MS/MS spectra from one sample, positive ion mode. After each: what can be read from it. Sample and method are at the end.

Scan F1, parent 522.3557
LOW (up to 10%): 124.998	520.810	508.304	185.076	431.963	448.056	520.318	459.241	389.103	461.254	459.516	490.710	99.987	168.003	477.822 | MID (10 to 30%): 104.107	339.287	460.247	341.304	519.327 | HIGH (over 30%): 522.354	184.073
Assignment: Peaks explained: 341.304 C21H41O3+, 184.073 C5H15NO4P+, 104.107 C5H14NO+. Fragments are those of a lysophosphatidylcholine. Mass fits LPC 18:1, C26H52NO7P, as [M+H]+. Retention 6.2 min.

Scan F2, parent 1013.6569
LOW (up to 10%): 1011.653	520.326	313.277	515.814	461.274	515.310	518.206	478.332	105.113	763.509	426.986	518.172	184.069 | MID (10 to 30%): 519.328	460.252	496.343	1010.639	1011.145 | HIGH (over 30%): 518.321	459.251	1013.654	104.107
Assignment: Ion formula C48H100N2NaO14P2+; adduct and structure open. Retention 6.1 min.

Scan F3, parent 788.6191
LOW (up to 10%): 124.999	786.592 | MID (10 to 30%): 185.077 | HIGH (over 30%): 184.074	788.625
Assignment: Main product ions: 184.074 C5H15NO4P+, 124.999 C2H6O4P+. Lipid: PC 36:1 (C44H86NO8P, [M+H]+). Retention 6.2 min.

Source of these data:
Species: Homo sapiens
MS platform: impact
Material: feces
Method: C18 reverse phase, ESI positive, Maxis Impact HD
Time: day 2
Extract: ethanol-water (9:1)
Clinical group: healthy
Dataset: Malawi Legume Study
